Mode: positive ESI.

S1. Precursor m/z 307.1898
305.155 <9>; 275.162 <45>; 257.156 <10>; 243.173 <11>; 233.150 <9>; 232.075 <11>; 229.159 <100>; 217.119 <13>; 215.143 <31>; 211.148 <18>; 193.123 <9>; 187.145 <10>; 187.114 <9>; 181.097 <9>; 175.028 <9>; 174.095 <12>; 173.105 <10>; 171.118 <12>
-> Composition C18H27O4+; not identified further. RT 4.7 min.
Annotated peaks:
- 211.148 C16H19+ loss of C2H8O4
- 215.143 C15H19O+ loss of C3H8O3
- 229.159 C16H21O+ loss of C2H6O3

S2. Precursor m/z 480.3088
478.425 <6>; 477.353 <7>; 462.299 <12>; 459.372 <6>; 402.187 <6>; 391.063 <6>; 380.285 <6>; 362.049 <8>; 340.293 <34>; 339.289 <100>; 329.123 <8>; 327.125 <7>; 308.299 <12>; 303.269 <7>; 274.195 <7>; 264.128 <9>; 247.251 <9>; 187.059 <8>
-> [M+H]+ of LPE 18:1, C23H46NO7P (rule-based lipid annotation). RT 6.6 min.
Annotated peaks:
- 303.269 C21H35O+
- 339.289 C21H39O3+
- 462.299 C23H45NO6P+ loss of H2O

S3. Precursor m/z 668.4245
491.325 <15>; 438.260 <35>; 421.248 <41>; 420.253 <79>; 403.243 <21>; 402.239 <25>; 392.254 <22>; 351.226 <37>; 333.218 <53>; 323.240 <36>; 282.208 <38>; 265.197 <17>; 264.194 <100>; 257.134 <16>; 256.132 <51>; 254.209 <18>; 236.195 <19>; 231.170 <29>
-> C33H58N5O9+; most likely C33H57N5O9 as [M+H]+. No structure assigned. Class: Peptidomimetics. RT 6.7 min.
Annotated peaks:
- 231.170 C11H23N2O3+
- 236.195 C10H26N3O3+
- 256.132 C16H18NO2+
- 264.194 C14H24N4O+•
- 282.208 C19H26N2+•
- 333.218 C19H29N2O3+
- 392.254 C21H34N3O4+
- 402.239 C22H32N3O4+
- 403.243 C19H35N2O7+
- 438.260 C22H36N3O6+
Candidates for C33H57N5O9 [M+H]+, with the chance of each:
- Stephensiolide F, CCCCCCC=CCCCC(=O)NC1C(=O)NC(CO)C(=O)NC(CO)C(=O)NC(C(C)C)C(=O)NC(C(C)CC)C(=O)OC1C: 27%
- other: 73%

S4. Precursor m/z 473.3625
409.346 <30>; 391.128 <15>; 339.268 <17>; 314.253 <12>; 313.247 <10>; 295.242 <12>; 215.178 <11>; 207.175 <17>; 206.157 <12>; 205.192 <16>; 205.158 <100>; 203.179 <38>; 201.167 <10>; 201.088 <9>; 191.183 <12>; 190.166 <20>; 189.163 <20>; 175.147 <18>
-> Composition C30H49O4+; not identified further. Class: Prenol lipids. RT 6.8 min.
Annotated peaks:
- 175.147 C13H19+
- 189.163 C14H21+
- 203.179 C15H23+
- 205.158 C14H21O+
- 207.175 C14H23O+
- 215.178 C16H23+
- 295.242 C22H31+
- 339.268 C24H35O+
- 409.346 C29H45O+ loss of CH2O2 + H2O
Candidates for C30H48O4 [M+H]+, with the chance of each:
- Maslinic acid, CC1(C)CCC2(C(=O)O)CCC3(C)C(=CCC4C5(C)CC(O)C(O)C(C)(C)C5CCC43C)C2C1: 24%
- Corosolic acid, CC1CCC2(C(=O)O)CCC3(C)C(=CCC4C5(C)CC(O)C(O)C(C)(C)C5CCC43C)C2C1C: 15%
- Echinocystic acid, CC1(C)CCC2(C(=O)O)C(O)CC3(C)C(=CCC4C5(C)CCC(O)C(C)(C)C5CCC43C)C2C1: 11%
- other: 50%

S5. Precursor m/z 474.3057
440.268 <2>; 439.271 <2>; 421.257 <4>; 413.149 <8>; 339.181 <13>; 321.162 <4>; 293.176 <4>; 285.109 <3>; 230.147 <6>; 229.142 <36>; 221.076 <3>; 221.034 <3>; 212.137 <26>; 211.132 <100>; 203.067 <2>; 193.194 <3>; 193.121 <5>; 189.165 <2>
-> C24H44NO8+; most likely C24H40O8 as [M+NH4]+. No structure assigned. RT 6.8 min.
Annotated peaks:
- 211.132 C12H19O3+
- 229.142 C12H21O4+
- 421.257 C24H37O6+ loss of 2 H2O + NH3

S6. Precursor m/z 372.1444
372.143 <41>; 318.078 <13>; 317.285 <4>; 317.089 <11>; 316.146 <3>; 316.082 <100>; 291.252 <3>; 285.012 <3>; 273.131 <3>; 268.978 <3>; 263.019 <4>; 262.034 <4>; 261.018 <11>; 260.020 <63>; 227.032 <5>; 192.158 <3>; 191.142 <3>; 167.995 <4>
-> C21H26NOS2+; most likely C21H25NOS2 as [M+H]+. No structure assigned. RT 8.5 min.
Annotated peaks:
- 260.020 C13H10NOS2+
- 316.082 C17H18NOS2+ loss of C4H8
- 317.089 C17H19NOS2+•
- 372.143 C21H26NOS2+ precursor
Candidates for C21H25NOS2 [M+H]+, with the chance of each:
- CC(C)(C)c1cc(Sc2nc3ccccc3s2)cc(C(C)(C)C)c1O (in silico): 19%
- CC(C)(C)c1cc(Sc2nc3ccccc3s2)c(O)c(C(C)(C)C)c1 (in silico): 4%
- other: 77%

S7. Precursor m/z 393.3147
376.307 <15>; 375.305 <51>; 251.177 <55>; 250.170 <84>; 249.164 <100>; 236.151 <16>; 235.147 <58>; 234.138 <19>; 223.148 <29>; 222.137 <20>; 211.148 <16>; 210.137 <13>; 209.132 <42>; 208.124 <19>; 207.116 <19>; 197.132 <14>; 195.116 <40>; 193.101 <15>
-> Ion formula probably C28H41O+. RT 8.7 min.
Annotated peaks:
- 193.101 C15H13+
- 195.116 C15H15+
- 197.132 C15H17+
- 207.116 C16H15+
- 208.124 C16H16+•
- 209.132 C16H17+
- 211.148 C16H19+
- 223.148 C17H19+
- 235.147 C18H19+
- 249.164 C19H21+
- 250.170 C19H22+•
- 375.305 C28H39+ loss of H2O

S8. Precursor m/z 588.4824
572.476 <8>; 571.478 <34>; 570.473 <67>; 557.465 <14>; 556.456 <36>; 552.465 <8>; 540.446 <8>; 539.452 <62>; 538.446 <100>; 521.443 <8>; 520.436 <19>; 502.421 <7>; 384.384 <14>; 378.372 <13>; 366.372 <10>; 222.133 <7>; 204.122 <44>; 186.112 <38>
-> C33H66NO7+; most likely C33H65NO7 as [M+H]+. No structure assigned. RT 9.4 min.
Annotated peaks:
- 186.112 C9H16NO3+
- 204.122 C9H18NO4+
- 222.133 C9H20NO5+
- 366.372 C24H48NO+
- 378.372 C25H48NO+
- 384.384 C24H50NO2+
- 520.436 C32H58NO4+ loss of CH8O3
- 538.446 C32H60NO5+ loss of CH6O2
- 556.456 C32H62NO6+ loss of CH4O
- 570.473 C33H64NO6+ loss of H2O

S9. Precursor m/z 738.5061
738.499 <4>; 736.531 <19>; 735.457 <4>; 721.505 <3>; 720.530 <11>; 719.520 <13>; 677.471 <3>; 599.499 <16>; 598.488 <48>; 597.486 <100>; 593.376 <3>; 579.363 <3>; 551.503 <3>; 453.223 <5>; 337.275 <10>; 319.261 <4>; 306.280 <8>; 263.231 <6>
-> [M+H]+ of PE 36:5, C41H72NO8P (rule-based lipid annotation). RT 9.6 min.
Annotated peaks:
- 306.280 C20H36NO+
- 337.275 C24H35N+•
- 738.499 C41H73NO8P+ precursor

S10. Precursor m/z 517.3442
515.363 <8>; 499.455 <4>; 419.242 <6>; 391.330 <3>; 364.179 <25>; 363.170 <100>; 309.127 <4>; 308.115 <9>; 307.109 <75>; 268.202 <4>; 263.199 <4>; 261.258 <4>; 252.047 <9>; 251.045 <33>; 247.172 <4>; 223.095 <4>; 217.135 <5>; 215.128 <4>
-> C31H50O4P+; most likely C31H49O4P as [M+H]+. No structure assigned. Class: Organic phosphoric acids and derivatives. RT 9.8 min.
Annotated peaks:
- 307.109 C16H20O4P+
- 363.170 C20H28O4P+
- 364.179 C20H29O4P+•
Candidates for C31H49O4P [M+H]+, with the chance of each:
- CC(C)OP(=O)(Oc1ccc(C(C)(C)C)cc1C(C)(C)C)Oc1ccc(C(C)(C)C)cc1C(C)(C)C (in silico): 14%
- CCCOP(=O)(Oc1ccc(C(C)(C)C)cc1C(C)(C)C)Oc1ccc(C(C)(C)C)cc1C(C)(C)C (in silico): 6%
- other: 80%

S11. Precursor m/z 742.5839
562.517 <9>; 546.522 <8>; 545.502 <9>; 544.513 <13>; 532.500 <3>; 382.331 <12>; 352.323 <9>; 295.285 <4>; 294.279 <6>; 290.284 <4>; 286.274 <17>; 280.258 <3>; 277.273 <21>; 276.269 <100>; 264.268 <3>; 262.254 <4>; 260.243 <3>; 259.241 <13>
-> Lipid HexCer 36:2;O3 (C42H79NO9, [M+H]+); chains and positions are not fixed. RT 9.9 min.
Annotated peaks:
- 259.241 C19H31+
- 276.269 C19H34N+
- 286.274 C17H36NO2+
- 290.284 C20H36N+
- 294.279 C19H36NO+
- 382.331 C23H44NO3+
- 546.522 C36H68NO2+
- 562.517 C36H68NO3+

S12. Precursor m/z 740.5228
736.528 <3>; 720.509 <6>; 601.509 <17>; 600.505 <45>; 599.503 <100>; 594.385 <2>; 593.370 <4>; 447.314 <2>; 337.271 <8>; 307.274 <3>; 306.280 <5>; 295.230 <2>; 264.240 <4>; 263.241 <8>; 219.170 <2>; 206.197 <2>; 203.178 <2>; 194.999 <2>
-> PE 36:4, C41H74NO8P, [M+H]+; phosphatidylethanolamine by its class-specific fragments. RT 10.1 min.
Annotated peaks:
- 306.280 C20H36NO+
- 599.503 C39H67O4+

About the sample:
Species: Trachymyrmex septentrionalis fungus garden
Instrument: maXis
Study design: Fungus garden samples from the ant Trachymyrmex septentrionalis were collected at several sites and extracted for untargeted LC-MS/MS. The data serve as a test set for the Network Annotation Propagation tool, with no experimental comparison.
Sample metadata: extract: dichloromethane/methanol; material: fungus garden; method: C18 reversed phase, ESI, maXis Q-TOF
Data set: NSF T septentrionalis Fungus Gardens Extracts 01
